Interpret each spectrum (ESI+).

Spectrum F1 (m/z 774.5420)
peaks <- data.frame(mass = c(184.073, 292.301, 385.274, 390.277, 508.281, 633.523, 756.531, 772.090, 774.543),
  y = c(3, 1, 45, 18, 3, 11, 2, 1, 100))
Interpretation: The ion is C45H77NO7P+. Likely class: Glycerophospholipids. Observed at 6.7 min.

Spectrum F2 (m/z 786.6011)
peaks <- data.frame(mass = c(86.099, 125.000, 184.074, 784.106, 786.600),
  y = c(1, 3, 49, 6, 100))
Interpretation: Lipid: PC 36:2 (C44H84NO8P, [M+H]+). Observed at 6.8 min.

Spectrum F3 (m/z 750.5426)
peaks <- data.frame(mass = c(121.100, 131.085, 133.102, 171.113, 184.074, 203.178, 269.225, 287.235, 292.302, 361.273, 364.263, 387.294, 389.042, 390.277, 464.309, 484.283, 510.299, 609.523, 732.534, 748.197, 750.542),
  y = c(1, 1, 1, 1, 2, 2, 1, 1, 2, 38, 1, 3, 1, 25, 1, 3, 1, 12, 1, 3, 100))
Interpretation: Ion C43H77NO7P+, likely [M+H]+ of C43H76NO7P; structure open. Observed at 6.8 min.

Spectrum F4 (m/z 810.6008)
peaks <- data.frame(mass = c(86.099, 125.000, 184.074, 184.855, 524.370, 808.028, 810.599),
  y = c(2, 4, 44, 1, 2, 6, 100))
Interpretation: Main product ions: 184.074 C5H15NO4P+, 125.000 C2H6O4P+. Level 3: PC 38:4 | C46H84NO8P | [M+H]+. Sum composition; the individual chains are not resolved. Observed at 6.8 min.

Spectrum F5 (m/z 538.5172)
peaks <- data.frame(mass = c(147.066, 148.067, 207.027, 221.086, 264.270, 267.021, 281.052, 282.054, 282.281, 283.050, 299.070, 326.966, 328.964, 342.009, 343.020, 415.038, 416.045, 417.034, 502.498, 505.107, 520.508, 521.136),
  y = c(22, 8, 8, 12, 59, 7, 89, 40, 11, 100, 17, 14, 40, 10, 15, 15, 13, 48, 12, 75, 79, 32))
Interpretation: Fragment formulas: 520.508 C34H66NO2+, 264.270 C18H34N+. [M+H]+ of Cer 18:1;O2/16:0, C34H67NO3 (rule-based lipid annotation). Observed at 6.8 min.

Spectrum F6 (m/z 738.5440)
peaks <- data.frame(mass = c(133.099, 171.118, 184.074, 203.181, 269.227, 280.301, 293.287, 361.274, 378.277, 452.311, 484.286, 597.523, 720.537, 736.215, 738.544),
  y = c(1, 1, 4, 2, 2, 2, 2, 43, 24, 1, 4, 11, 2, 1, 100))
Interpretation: The ion is C42H77NO7P+. Observed at 6.9 min.

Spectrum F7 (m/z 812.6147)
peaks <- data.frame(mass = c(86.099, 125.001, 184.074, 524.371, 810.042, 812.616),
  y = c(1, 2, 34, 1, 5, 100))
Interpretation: PC 38:3, C46H86NO8P, [M+H]+; phosphatidylcholine by its class-specific fragments. Sum composition; the individual chains are not resolved. Observed at 7.0 min.

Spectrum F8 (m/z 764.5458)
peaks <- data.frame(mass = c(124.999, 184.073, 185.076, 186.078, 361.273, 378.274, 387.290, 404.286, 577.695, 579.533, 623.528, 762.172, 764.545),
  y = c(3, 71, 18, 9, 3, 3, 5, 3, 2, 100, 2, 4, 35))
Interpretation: Lipid: PS 34:0 (C40H78NO10P, [M+H]+). Only the total of carbons and double bonds is known. Observed at 7.1 min.

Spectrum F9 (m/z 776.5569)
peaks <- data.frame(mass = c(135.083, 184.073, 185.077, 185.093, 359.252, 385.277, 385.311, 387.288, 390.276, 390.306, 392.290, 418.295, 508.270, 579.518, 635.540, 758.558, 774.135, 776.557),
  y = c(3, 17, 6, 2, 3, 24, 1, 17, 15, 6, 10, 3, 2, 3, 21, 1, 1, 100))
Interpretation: Peaks explained: 418.295 C25H40NO4+, 390.276 C20H41NO4P+, 387.288 C25H39O3+, 184.073 C5H15NO4P+. The ion is C45H79NO7P+. Likely class: Glycerophospholipids. Observed at 7.1 min.

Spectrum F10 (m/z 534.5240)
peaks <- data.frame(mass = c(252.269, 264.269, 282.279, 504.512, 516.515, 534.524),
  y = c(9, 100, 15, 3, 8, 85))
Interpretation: Assigned ions: 516.515 C35H66NO+, 282.279 C18H36NO+, 264.269 C18H34N+, 252.269 C17H34N+. The ion is C35H68NO2+. Observed at 7.1 min.

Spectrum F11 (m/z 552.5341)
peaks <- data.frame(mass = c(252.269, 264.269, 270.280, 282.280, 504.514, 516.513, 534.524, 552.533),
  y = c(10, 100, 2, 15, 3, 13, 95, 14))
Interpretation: Fragments: 534.524 C35H68NO2+, 516.513 C35H66NO+, 282.280 C18H36NO+, 264.269 C18H34N+. [M+H]+ of Cer 18:1;O2/17:0, C35H69NO3 (rule-based lipid annotation). Double-bond positions are not determined. Observed at 7.1 min.

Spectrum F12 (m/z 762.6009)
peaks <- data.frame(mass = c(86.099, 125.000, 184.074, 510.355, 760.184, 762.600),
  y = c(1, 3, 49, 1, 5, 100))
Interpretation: phosphatidylcholine; PC 34:0; C42H84NO8P; [M+H]+. Sum composition; the individual chains are not resolved. Observed at 7.1 min.

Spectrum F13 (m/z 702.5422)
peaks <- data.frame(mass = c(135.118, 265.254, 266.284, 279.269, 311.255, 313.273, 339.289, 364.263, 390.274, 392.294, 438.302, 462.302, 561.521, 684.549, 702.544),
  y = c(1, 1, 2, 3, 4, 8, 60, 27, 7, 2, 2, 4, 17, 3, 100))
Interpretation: Ion C39H77NO7P+, likely [M+H]+ of C39H76NO7P; structure open. Observed at 7.1 min.

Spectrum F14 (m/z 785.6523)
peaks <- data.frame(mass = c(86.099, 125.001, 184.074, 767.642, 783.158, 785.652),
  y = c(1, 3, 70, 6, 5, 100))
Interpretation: sphingomyelin; SM 40:2;O2; C45H89N2O6P; [M+H]+. Observed at 7.2 min.

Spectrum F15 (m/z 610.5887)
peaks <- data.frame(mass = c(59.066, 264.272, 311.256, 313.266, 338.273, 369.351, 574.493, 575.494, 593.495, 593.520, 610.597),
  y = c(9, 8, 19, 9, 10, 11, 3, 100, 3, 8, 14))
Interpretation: No annotation. Observed at 7.2 min.

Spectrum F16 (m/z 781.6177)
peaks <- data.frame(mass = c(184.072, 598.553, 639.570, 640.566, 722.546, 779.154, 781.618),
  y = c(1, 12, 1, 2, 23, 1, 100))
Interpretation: Ion C43H87N2NaO6P+, likely [M+Na]+ of C43H87N2O6P; structure open. Observed at 7.2 min.

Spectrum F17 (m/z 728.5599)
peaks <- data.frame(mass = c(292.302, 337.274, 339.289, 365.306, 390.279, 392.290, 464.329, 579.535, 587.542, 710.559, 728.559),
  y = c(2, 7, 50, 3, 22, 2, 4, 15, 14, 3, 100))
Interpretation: Ion C41H79NO7P+, likely [M+H]+ of C41H78NO7P; structure open. Observed at 7.2 min.

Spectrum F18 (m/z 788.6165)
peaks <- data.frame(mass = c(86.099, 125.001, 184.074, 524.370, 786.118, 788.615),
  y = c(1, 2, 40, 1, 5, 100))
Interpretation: [M+H]+ of PC 36:1, C44H86NO8P (rule-based lipid annotation). Observed at 7.2 min.

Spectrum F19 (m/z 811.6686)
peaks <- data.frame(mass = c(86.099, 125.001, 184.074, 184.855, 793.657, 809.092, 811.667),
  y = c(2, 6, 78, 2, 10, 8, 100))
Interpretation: Level 3: SM 42:3;O2 | C47H91N2O6P | [M+H]+. Sum composition; the individual chains are not resolved. Observed at 7.2 min.

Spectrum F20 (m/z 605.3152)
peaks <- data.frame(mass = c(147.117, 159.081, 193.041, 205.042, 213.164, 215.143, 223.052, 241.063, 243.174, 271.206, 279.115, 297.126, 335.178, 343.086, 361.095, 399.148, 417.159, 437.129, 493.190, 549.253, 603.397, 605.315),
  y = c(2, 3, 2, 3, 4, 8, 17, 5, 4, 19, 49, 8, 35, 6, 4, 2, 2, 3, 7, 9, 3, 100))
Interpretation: Assigned ions: 335.178 C19H28O3P+, 279.115 C15H20O3P+, 271.206 C19H27O+, 223.052 C11H12O3P+. [M+H]+ of C33H50O6P2. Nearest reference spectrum Bis (2,4-di-tert-butylphenyl) pentaerythritol diphosphite, CC(C)(C)c1ccc(OP2OCC3(CO2)COP(Oc2ccc(C(C)(C)C)cc2C(C)(C)C)OC3)c(C(C)(C)C)c1; the fit is partial, so an isomer is as likely. Observed at 7.3 min.

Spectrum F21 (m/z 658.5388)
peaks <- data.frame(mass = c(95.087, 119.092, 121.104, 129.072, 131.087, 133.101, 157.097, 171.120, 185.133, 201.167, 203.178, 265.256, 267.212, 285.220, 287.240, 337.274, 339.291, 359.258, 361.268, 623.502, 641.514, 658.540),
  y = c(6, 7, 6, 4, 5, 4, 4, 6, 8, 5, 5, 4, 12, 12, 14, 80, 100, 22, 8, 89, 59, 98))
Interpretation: Peaks explained: 623.502 C41H67O4+, 339.291 C21H39O3+, 337.274 C21H37O3+. Fragments are those of a diacylglycerol. Mass fits DG 38:6, C41H68O5, as [M+NH4]+. Observed at 7.3 min.

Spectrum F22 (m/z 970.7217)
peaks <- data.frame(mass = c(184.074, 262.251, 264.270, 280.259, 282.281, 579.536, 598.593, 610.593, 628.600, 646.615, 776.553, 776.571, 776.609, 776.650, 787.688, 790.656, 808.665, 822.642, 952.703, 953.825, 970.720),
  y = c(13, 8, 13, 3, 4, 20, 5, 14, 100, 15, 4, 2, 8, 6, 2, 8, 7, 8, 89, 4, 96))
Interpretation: Assigned ions: 646.615 C42H80NO3+, 610.593 C42H76NO+, 579.536 C37H71O4+, 264.270 C18H34N+. Ion C54H100NO13+, likely [M+H]+ of C54H99NO13; structure open. Observed at 7.3 min.

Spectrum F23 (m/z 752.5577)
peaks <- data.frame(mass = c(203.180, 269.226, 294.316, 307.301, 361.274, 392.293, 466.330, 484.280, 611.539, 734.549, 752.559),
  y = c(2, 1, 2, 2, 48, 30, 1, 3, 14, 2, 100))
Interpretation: Assigned ions: 734.549 C43H77NO6P+, 611.539 C41H71O3+, 361.274 C23H37O3+. [M+H]+ of PE O-38:5, C43H78NO7P. Observed at 7.3 min.

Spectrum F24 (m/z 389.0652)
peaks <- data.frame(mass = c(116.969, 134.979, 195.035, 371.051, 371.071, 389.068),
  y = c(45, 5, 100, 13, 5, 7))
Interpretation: Unassigned. Observed at 7.3 min.

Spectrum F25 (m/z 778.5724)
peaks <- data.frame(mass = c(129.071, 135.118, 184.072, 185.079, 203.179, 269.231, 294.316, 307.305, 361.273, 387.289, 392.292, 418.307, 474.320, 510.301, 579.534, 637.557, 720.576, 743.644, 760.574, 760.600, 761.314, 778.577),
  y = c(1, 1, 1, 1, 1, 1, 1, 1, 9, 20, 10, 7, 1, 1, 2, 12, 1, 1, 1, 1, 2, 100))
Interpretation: Fragments: 579.534 C37H71O4+, 418.307 C22H45NO4P+, 392.292 C20H43NO4P+, 387.289 C25H39O3+, 361.273 C23H37O3+, 184.072 C5H15NO4P+. The ion is C45H81NO7P+. Observed at 7.4 min.

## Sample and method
Species named by the depositors: Homo sapiens/Rattus norvegicus
Method: QTOF positive mode
Data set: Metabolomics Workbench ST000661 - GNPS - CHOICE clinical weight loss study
